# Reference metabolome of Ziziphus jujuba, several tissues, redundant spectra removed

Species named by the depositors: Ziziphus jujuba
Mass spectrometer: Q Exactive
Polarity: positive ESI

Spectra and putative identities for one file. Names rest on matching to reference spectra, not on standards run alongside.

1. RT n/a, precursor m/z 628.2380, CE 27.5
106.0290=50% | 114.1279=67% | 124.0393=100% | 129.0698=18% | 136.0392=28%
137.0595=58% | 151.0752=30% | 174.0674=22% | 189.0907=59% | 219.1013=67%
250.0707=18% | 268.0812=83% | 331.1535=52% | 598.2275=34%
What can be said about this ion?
Likely formula C32H37NO12 ([M+H]+, ion C32H38NO12+).
Fragment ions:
- 106.0290 C6H4NO+
- 114.1279 C7H16N+
- 124.0393 C6H6NO2+
- 129.0698 C10H9+
- 136.0392 C7H6NO2+
- 137.0595 C8H9O2+
- 151.0752 C9H11O2+
- 174.0674 C11H10O2+•
- 189.0907 C12H13O2+
- 219.1013 C13H15O3+
- 250.0707 C12H12NO5+
- 268.0812 C12H14NO6+
- 331.1535 C19H23O5+
- 598.2275 C31H36NO11+ (CH2O lost)

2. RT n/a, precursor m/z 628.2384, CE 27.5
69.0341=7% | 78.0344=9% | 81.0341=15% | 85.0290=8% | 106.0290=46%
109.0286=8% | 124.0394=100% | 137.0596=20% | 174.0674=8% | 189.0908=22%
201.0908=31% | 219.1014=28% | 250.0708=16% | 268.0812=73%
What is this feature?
Composition C32H38NO12+; not identified further. Class: Lignan glycosides.
Fragment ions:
- 69.0341 C4H5O+
- 78.0344 C5H4N+
- 81.0341 C5H5O+
- 85.0290 C4H5O2+
- 106.0290 C6H4NO+
- 109.0286 C6H5O2+
- 124.0394 C6H6NO2+
- 137.0596 C8H9O2+
- 189.0908 C12H13O2+
- 201.0908 C13H13O2+
- 219.1014 C13H15O3+
- 250.0708 C12H12NO5+
- 268.0812 C12H14NO6+

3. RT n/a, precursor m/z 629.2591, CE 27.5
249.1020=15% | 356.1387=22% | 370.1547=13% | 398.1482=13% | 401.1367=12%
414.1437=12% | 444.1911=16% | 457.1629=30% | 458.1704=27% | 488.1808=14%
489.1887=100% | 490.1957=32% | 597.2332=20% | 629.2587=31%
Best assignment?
Unknown.

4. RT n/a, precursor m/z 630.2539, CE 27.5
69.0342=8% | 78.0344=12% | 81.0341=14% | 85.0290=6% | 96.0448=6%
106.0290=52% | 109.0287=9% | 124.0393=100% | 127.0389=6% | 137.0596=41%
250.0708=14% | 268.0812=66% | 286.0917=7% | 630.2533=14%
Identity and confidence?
Composition C32H40NO12+; not identified further.
Fragment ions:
- 69.0342 C4H5O+
- 78.0344 C5H4N+
- 81.0341 C5H5O+
- 85.0290 C4H5O2+
- 96.0448 C5H6NO+
- 106.0290 C6H4NO+
- 109.0287 C6H5O2+
- 124.0393 C6H6NO2+
- 127.0389 C6H7O3+
- 137.0596 C8H9O2+
- 250.0708 C12H12NO5+
- 268.0812 C12H14NO6+
- 286.0917 C12H16NO7+
- 630.2533 C32H40NO12+ (precursor)

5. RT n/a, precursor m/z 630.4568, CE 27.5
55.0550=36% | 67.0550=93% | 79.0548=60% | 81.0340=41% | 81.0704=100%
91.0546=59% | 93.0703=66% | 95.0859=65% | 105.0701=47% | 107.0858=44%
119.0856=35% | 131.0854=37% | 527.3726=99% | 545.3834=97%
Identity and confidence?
Likely formula C34H60O9 ([M+NH4]+, ion C34H64NO9+).
Fragment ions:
- 55.0550 C4H7+
- 67.0550 C5H7+
- 79.0548 C6H7+
- 81.0340 C5H5O+
- 81.0704 C6H9+
- 91.0546 C7H7+
- 93.0703 C7H9+
- 95.0859 C7H11+
- 105.0701 C8H9+
- 107.0858 C8H11+
- 119.0856 C9H11+
- 131.0854 C10H11+
- 527.3726 C33H51O5+ (CH13NO4 lost)
- 545.3834 C33H53O6+ (CH11NO3 lost)

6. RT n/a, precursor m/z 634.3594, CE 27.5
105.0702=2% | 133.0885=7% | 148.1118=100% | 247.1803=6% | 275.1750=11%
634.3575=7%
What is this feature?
Composition C35H48N5O6+; not identified further. Class: Carboxylic acids and derivatives.
Fragment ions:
- 148.1118 C10H14N+
- 247.1803 C15H23N2O+
- 275.1750 C16H23N2O2+
- 634.3575 C35H48N5O6+ (precursor)

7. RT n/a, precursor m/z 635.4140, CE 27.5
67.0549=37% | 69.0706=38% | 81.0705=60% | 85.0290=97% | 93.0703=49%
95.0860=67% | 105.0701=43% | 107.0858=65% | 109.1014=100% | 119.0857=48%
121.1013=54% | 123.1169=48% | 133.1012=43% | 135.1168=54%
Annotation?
Likely formula C36H58O9 ([M+H]+, ion C36H59O9+). Class: Prenol lipids.
Fragment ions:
- 67.0549 C5H7+
- 69.0706 C5H9+
- 81.0705 C6H9+
- 85.0290 C4H5O2+
- 93.0703 C7H9+
- 95.0860 C7H11+
- 105.0701 C8H9+
- 107.0858 C8H11+
- 109.1014 C8H13+
- 119.0857 C9H11+
- 121.1013 C9H13+
- 123.1169 C9H15+
- 133.1012 C10H13+
- 135.1168 C10H15+

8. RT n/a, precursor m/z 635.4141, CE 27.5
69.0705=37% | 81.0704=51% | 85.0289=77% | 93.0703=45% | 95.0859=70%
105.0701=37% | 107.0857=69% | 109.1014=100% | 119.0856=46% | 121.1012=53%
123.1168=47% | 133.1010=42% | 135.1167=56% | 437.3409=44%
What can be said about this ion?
Formula C36H58O9 ([M+H]+), rings plus double bonds: 8. No structure assigned.
Fragment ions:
- 69.0705 C5H9+
- 81.0704 C6H9+
- 85.0289 C4H5O2+
- 93.0703 C7H9+
- 95.0859 C7H11+
- 105.0701 C8H9+
- 107.0857 C8H11+
- 109.1014 C8H13+
- 119.0856 C9H11+
- 121.1012 C9H13+
- 123.1168 C9H15+
- 133.1010 C10H13+
- 135.1167 C10H15+
- 437.3409 C30H45O2+ (C6H14O7 lost)

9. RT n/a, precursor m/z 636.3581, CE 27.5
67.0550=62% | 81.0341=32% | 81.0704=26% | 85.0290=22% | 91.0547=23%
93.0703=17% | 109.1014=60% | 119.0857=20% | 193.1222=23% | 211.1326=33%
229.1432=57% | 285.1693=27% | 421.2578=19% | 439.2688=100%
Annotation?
Likely formula C30H50O13 ([M+NH4]+, ion C30H54NO13+).
Fragment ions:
- 67.0550 C5H7+
- 81.0341 C5H5O+
- 81.0704 C6H9+
- 85.0290 C4H5O2+
- 91.0547 C7H7+
- 93.0703 C7H9+
- 109.1014 C8H13+
- 119.0857 C9H11+
- 193.1222 C12H17O2+
- 211.1326 C12H19O3+
- 229.1432 C12H21O4+
- 285.1693 C15H25O5+
- 439.2688 C24H39O7+ (C6H15NO6 lost)

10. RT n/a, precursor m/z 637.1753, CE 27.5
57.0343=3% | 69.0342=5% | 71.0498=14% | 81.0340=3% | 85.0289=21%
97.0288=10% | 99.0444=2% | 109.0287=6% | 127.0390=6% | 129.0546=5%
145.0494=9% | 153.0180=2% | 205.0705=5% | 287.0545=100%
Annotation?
Composition C29H33O16+; not identified further. Class: Flavonoids.
Fragment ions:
- 69.0342 C4H5O+
- 71.0498 C4H7O+
- 85.0289 C4H5O2+
- 97.0288 C5H5O2+
- 109.0287 C6H5O2+
- 127.0390 C6H7O3+
- 129.0546 C6H9O3+
- 145.0494 C6H9O4+
- 205.0705 C8H13O6+
- 287.0545 C15H11O6+

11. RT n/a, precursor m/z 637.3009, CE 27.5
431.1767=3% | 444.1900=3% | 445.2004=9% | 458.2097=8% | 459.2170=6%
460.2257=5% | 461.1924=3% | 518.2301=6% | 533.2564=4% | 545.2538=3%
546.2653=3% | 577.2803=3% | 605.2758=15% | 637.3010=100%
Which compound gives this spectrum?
Likely formula C37H40N4O6 ([M+H]+, ion C37H41N4O6+). Class: Tetrapyrroles and derivatives.
Structure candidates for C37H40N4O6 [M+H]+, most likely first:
- C=CC1=C(C)C2=CC3=NC(=C(CC(=O)OC)C4=NC(=CC5=NC(=CC1=N2)C(C)=C5CC)C(C)=C4C(=O)OC)C(CCC(=O)OC)C3C (0.17)
- C=Cc1c2[nH]c(c1C)C=C1NC(=C3c4[nH]c(c(C)c4C(=O)C3C(=O)OC)C=c3[nH]c(c(C=O)c3CC)=C2)C(CCC(=O)OCC)C1C (0.09)
- none of these (0.74)
Fragment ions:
- 431.1767 C29H23N2O2+
- 518.2301 C29H32N3O6+ (C8H9N lost)
- 533.2564 C33H33N4O3+ (C4H8O3 lost)
- 545.2538 C34H33N4O3+ (C3H8O3 lost)
- 546.2653 C36H36NO4+ (CH5N3O2 lost)
- 577.2803 C35H37N4O4+ (C2H4O2 lost)
- 605.2758 C36H37N4O5+ (CH4O lost)
- 637.3010 C37H41N4O6+ (precursor)

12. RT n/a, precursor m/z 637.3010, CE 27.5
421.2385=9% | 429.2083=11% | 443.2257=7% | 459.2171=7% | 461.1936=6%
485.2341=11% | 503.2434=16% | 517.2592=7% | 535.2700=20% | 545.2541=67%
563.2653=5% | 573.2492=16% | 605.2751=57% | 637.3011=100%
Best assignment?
Likely formula C37H40N4O6 ([M+H]+, ion C37H41N4O6+). Class: Tetrapyrroles and derivatives.
Structure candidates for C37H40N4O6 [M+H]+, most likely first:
- C=Cc1c(C)c2cc3[nH]c(cc4nc(c(CC(=O)OC)c5nc(cc1[nH]2)C(C)=C5C(=O)OC)C(CCC(=O)OC)C4C)c(C)c3C=C (0.23)
- none of these (0.77)
Fragment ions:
- 429.2083 C29H25N4+
- 535.2700 C33H35N4O3+ (C4H6O3 lost)
- 545.2541 C34H33N4O3+ (C3H8O3 lost)
- 563.2653 C34H35N4O4+ (C3H6O2 lost)
- 573.2492 C35H33N4O4+ (C2H8O2 lost)
- 605.2751 C36H37N4O5+ (CH4O lost)
- 637.3011 C37H41N4O6+ (precursor)

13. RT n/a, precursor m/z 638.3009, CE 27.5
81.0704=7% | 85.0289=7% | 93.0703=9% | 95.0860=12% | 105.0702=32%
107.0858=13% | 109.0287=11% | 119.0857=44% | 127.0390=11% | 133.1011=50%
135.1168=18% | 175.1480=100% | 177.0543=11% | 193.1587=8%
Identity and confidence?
Likely formula C28H44O15 ([M+NH4]+, ion C28H48NO15+).
Fragment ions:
- 81.0704 C6H9+
- 85.0289 C4H5O2+
- 93.0703 C7H9+
- 95.0860 C7H11+
- 105.0702 C8H9+
- 107.0858 C8H11+
- 109.0287 C6H5O2+
- 119.0857 C9H11+
- 127.0390 C6H7O3+
- 133.1011 C10H13+
- 135.1168 C10H15+
- 175.1480 C13H19+
- 177.0543 C10H9O3+
- 193.1587 C13H21O+

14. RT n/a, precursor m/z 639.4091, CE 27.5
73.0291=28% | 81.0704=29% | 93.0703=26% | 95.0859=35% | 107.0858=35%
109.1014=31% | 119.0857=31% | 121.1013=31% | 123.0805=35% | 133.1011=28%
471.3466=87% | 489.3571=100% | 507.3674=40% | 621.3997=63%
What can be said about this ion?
Likely formula C35H58O10 ([M+H]+, ion C35H59O10+).
Fragment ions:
- 73.0291 C3H5O2+
- 81.0704 C6H9+
- 93.0703 C7H9+
- 95.0859 C7H11+
- 107.0858 C8H11+
- 109.1014 C8H13+
- 119.0857 C9H11+
- 121.1013 C9H13+
- 123.0805 C8H11O+
- 133.1011 C10H13+
- 471.3466 C30H47O4+ (C5H12O6 lost)
- 489.3571 C30H49O5+ (C5H10O5 lost)
- 507.3674 C30H51O6+ (C5H8O4 lost)
- 621.3997 C35H57O9+ (H2O lost)

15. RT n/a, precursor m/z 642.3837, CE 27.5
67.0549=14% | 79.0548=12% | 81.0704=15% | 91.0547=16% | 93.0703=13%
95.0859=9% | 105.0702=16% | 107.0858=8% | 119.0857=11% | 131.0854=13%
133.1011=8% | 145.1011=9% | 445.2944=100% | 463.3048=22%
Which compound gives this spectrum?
Likely formula C33H52O11 ([M+NH4]+, ion C33H56NO11+).
Fragment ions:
- 67.0549 C5H7+
- 79.0548 C6H7+
- 81.0704 C6H9+
- 91.0547 C7H7+
- 93.0703 C7H9+
- 95.0859 C7H11+
- 105.0702 C8H9+
- 107.0858 C8H11+
- 119.0857 C9H11+
- 131.0854 C10H11+
- 133.1011 C10H13+
- 145.1011 C11H13+
- 445.2944 C27H41O5+ (C6H15NO6 lost)
- 463.3048 C27H43O6+ (C6H13NO5 lost)

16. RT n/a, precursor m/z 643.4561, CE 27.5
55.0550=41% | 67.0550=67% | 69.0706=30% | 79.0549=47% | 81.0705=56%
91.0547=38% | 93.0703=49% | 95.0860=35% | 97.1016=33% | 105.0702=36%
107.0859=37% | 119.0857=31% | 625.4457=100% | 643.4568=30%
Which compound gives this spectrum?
Composition C39H63O7+; not identified further.
Fragment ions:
- 55.0550 C4H7+
- 67.0550 C5H7+
- 69.0706 C5H9+
- 79.0549 C6H7+
- 81.0705 C6H9+
- 91.0547 C7H7+
- 93.0703 C7H9+
- 95.0860 C7H11+
- 97.1016 C7H13+
- 105.0702 C8H9+
- 107.0859 C8H11+
- 119.0857 C9H11+
- 625.4457 C39H61O6+ (H2O lost)
- 643.4568 C39H63O7+ (precursor)

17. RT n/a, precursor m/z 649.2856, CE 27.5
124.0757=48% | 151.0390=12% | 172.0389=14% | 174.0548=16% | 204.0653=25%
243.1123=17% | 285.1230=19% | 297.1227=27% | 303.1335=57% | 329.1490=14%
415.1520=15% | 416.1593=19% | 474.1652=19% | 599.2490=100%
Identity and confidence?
Likely formula C34H40N4O9 ([M+H]+, ion C34H41N4O9+). Class: Tetrapyrroles and derivatives.
Fragment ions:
- 124.0757 C7H10NO+
- 151.0390 C8H7O3+
- 172.0389 C10H6NO2+
- 174.0548 C10H8NO2+
- 204.0653 C11H10NO3+
- 243.1123 C14H15N2O2+
- 285.1230 C16H17N2O3+
- 303.1335 C16H19N2O4+
- 329.1490 C18H21N2O4+
- 415.1520 C24H21N3O4+•
- 416.1593 C21H24N2O7+•
- 474.1652 C26H24N3O6+ (C8H17NO3 lost)
- 599.2490 C33H35N4O7+ (CH6O2 lost)

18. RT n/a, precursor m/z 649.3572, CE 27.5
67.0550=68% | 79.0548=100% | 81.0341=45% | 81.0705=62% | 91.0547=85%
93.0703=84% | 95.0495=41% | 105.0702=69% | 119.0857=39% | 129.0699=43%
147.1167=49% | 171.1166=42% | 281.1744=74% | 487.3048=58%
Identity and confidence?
Composition C35H53O11+; not identified further.
Fragment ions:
- 67.0550 C5H7+
- 79.0548 C6H7+
- 81.0341 C5H5O+
- 81.0705 C6H9+
- 91.0547 C7H7+
- 93.0703 C7H9+
- 95.0495 C6H7O+
- 105.0702 C8H9+
- 119.0857 C9H11+
- 129.0699 C10H9+
- 147.1167 C11H15+
- 171.1166 C13H15+
- 281.1744 C16H25O4+
- 487.3048 C29H43O6+ (C6H10O5 lost)

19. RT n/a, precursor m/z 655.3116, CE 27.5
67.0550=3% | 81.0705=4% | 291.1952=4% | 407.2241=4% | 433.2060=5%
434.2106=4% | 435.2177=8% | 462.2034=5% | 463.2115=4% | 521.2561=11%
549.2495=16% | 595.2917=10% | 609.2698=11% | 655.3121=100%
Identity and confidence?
Likely formula C37H42N4O7 ([M+H]+, ion C37H43N4O7+). Class: Tetrapyrroles and derivatives.
Fragment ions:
- 67.0550 C5H7+
- 81.0705 C6H9+
- 291.1952 C18H27O3+
- 407.2241 C27H27N4+
- 462.2034 C26H28N3O5+ (C11H15NO2 lost)
- 463.2115 C28H31O6+ (C9H12N4O lost)
- 521.2561 C32H33N4O3+ (C5H10O4 lost)
- 549.2495 C33H33N4O4+ (C4H10O3 lost)
- 595.2917 C35H39N4O5+ (C2H4O2 lost)
- 609.2698 C35H37N4O6+ (C2H6O lost)
- 655.3121 C37H43N4O7+ (precursor)

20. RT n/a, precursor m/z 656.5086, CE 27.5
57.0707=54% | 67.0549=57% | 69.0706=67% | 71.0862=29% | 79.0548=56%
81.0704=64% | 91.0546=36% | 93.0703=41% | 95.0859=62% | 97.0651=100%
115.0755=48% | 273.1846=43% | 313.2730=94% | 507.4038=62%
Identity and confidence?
Likely formula C37H66O8 ([M+NH4]+, ion C37H70NO8+). Class: Fatty Acyls.
Structure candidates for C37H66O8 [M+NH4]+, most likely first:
- CCCCCCCCCCCCCCCC(=O)OCC(O)COC(=O)CC=CCC1C(O)CC(O)C1C=CC(O)CCCCC (0.08)
- Bullatalicin, CCCCCCCCCCC(O)C1CCC(C(O)CCC(O)C2CCC(CCCCCCCC(O)CC3=CC(C)OC3=O)O2)O1 (0.04)
- none of these (0.88)
Fragment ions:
- 57.0707 C4H9+
- 67.0549 C5H7+
- 69.0706 C5H9+
- 71.0862 C5H11+
- 79.0548 C6H7+
- 81.0704 C6H9+
- 91.0546 C7H7+
- 93.0703 C7H9+
- 95.0859 C7H11+
- 97.0651 C6H9O+
- 115.0755 C6H11O2+
- 273.1846 C18H25O2+
- 507.4038 C31H55O5+ (C6H15NO3 lost)

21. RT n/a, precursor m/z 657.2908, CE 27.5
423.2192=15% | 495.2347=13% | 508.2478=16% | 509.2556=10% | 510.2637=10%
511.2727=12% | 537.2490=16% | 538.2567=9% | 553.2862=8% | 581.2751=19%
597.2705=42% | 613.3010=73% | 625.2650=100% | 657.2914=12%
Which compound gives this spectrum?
Likely formula C36H40N4O8 ([M+H]+, ion C36H41N4O8+). Class: Tetrapyrroles and derivatives.
Fragment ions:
- 423.2192 C27H27N4O+
- 508.2478 C33H34NO4+ (C3H7N3O4 lost)
- 510.2637 C33H36NO4+ (C3H5N3O4 lost)
- 511.2727 C33H37NO4+•
- 581.2751 C34H37N4O5+ (C2H4O3 lost)
- 597.2705 C34H37N4O6+ (C2H4O2 lost)
- 613.3010 C35H41N4O6+ (CO2 lost)
- 625.2650 C35H37N4O7+ (CH4O lost)
- 657.2914 C36H41N4O8+ (precursor)

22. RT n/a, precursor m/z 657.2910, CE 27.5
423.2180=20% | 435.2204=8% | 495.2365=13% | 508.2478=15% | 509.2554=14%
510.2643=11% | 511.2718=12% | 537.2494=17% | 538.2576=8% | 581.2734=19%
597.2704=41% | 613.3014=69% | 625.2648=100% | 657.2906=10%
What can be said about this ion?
Likely formula C36H40N4O8 ([M+H]+, ion C36H41N4O8+). Class: Tetrapyrroles and derivatives.
Fragment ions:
- 495.2365 C27H33N3O6+•
- 508.2478 C33H34NO4+ (C3H7N3O4 lost)
- 510.2643 C33H36NO4+ (C3H5N3O4 lost)
- 511.2718 C31H35N4O3+ (C5H6O5 lost)
- 597.2704 C34H37N4O6+ (C2H4O2 lost)
- 613.3014 C35H41N4O6+ (CO2 lost)
- 625.2648 C35H37N4O7+ (CH4O lost)
- 657.2906 C36H41N4O8+ (precursor)

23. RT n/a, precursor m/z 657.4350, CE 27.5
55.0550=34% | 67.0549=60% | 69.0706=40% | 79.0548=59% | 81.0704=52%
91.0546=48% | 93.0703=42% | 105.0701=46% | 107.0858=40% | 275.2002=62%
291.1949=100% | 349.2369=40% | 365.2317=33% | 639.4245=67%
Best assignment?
Composition C39H61O8+; not identified further.
Fragment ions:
- 55.0550 C4H7+
- 67.0549 C5H7+
- 69.0706 C5H9+
- 79.0548 C6H7+
- 81.0704 C6H9+
- 91.0546 C7H7+
- 93.0703 C7H9+
- 105.0701 C8H9+
- 107.0858 C8H11+
- 275.2002 C18H27O2+
- 291.1949 C18H27O3+
- 349.2369 C21H33O4+
- 365.2317 C21H33O5+
- 639.4245 C39H59O7+ (H2O lost)

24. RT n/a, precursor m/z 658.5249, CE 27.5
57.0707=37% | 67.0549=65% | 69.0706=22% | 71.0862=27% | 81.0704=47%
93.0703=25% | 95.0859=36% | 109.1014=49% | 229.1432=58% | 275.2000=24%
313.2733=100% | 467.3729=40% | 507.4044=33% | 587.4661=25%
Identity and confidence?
Likely formula C37H68O8 ([M+NH4]+, ion C37H72NO8+).
Fragment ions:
- 57.0707 C4H9+
- 67.0549 C5H7+
- 69.0706 C5H9+
- 71.0862 C5H11+
- 81.0704 C6H9+
- 93.0703 C7H9+
- 95.0859 C7H11+
- 109.1014 C8H13+
- 229.1432 C12H21O4+
- 275.2000 C18H27O2+
- 313.2733 C19H37O3+
- 467.3729 C28H51O5+ (C9H21NO3 lost)
- 587.4661 C37H63O5+ (H9NO3 lost)

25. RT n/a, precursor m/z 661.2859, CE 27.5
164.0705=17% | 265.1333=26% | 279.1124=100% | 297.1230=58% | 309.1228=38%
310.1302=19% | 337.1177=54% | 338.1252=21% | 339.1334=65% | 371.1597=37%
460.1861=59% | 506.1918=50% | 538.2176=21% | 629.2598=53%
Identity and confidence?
Likely formula C35H40N4O9 ([M+H]+, ion C35H41N4O9+). Class: Tetrapyrroles and derivatives.
Fragment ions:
- 164.0705 C9H10NO2+
- 265.1333 C17H17N2O+
- 279.1124 C17H15N2O2+
- 297.1230 C17H17N2O3+
- 309.1228 C18H17N2O3+
- 337.1177 C19H17N2O4+
- 339.1334 C19H19N2O4+
- 371.1597 C20H23N2O5+
- 460.1861 C26H26N3O5+
- 506.1918 C27H28N3O7+ (C8H13NO2 lost)
- 538.2176 C28H32N3O8+ (C7H9NO lost)
- 629.2598 C34H37N4O8+ (CH4O lost)

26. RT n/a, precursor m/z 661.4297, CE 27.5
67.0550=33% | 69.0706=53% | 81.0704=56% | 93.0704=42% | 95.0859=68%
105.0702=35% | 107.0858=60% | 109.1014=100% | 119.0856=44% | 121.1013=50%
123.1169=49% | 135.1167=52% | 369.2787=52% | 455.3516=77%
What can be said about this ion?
Composition C38H61O9+; not identified further.
Fragment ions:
- 67.0550 C5H7+
- 69.0706 C5H9+
- 81.0704 C6H9+
- 93.0704 C7H9+
- 95.0859 C7H11+
- 105.0702 C8H9+
- 107.0858 C8H11+
- 109.1014 C8H13+
- 119.0856 C9H11+
- 121.1013 C9H13+
- 123.1169 C9H15+
- 135.1167 C10H15+
- 369.2787 C25H37O2+
- 455.3516 C30H47O3+

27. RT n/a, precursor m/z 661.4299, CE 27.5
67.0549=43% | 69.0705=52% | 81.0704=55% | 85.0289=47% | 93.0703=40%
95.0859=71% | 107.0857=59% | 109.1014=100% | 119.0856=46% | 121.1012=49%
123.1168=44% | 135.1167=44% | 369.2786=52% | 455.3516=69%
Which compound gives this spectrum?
Composition C38H61O9+; not identified further.
Fragment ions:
- 67.0549 C5H7+
- 69.0705 C5H9+
- 81.0704 C6H9+
- 85.0289 C4H5O2+
- 93.0703 C7H9+
- 95.0859 C7H11+
- 107.0857 C8H11+
- 109.1014 C8H13+
- 119.0856 C9H11+
- 121.1012 C9H13+
- 123.1168 C9H15+
- 135.1167 C10H15+
- 369.2786 C25H37O2+
- 455.3516 C30H47O3+

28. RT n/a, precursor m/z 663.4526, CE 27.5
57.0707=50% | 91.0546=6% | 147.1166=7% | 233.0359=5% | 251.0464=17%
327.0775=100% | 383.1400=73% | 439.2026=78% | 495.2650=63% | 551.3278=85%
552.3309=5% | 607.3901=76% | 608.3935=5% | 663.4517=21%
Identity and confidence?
C42H63O4P, [M+H]+: Tris(2,4-di-tert-butylphenyl)phosphate or an isomer (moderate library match). c1(C(C)(C)C)ccc(OP(=O)(Oc2ccc(C(C)(C)C)cc2C(C)(C)C)Oc2ccc(C(C)(C)C)cc2C(C)(C)C)c(C(C)(C)C)c1. Class: Organic acids and derivatives / Organic phosphoric acids and derivatives.
Fragment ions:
- 327.0775 C18H16O4P+
- 383.1400 C22H24O4P+
- 439.2026 C26H32O4P+
- 495.2650 C30H40O4P+ (C12H24 lost)
- 551.3278 C34H48O4P+ (C8H16 lost)
- 607.3901 C38H56O4P+ (C4H8 lost)
- 663.4517 C42H64O4P+ (precursor)

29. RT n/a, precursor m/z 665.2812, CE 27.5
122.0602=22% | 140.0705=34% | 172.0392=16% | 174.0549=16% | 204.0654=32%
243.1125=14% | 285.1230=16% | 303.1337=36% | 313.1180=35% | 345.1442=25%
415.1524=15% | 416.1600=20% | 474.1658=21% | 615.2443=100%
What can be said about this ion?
Likely formula C34H40N4O10 ([M+H]+, ion C34H41N4O10+). Class: Tetrapyrroles and derivatives.
Fragment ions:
- 122.0602 C7H8NO+
- 140.0705 C7H10NO2+
- 172.0392 C10H6NO2+
- 174.0549 C10H8NO2+
- 204.0654 C11H10NO3+
- 243.1125 C14H15N2O2+
- 285.1230 C16H17N2O3+
- 303.1337 C16H19N2O4+
- 313.1180 C17H17N2O4+
- 345.1442 C18H21N2O5+
- 415.1524 C24H21N3O4+•
- 416.1600 C24H22N3O4+
- 474.1658 C26H24N3O6+ (C8H17NO4 lost)
- 615.2443 C33H35N4O8+ (CH6O2 lost)

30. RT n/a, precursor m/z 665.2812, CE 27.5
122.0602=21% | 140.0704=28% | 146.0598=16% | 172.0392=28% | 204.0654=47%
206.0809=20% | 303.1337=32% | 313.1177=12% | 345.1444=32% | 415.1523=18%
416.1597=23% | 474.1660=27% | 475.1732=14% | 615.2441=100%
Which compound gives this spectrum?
Likely formula C34H40N4O10 ([M+H]+, ion C34H41N4O10+). Class: Tetrapyrroles and derivatives.
Fragment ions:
- 122.0602 C7H8NO+
- 140.0704 C7H10NO2+
- 146.0598 C9H8NO+
- 172.0392 C10H6NO2+
- 204.0654 C11H10NO3+
- 206.0809 C11H12NO3+
- 303.1337 C16H19N2O4+
- 313.1177 C17H17N2O4+
- 345.1444 C18H21N2O5+
- 415.1523 C24H21N3O4+•
- 416.1597 C24H22N3O4+
- 474.1660 C26H24N3O6+ (C8H17NO4 lost)
- 475.1732 C23H27N2O9+ (C11H14N2O lost)
- 615.2441 C33H35N4O8+ (CH6O2 lost)
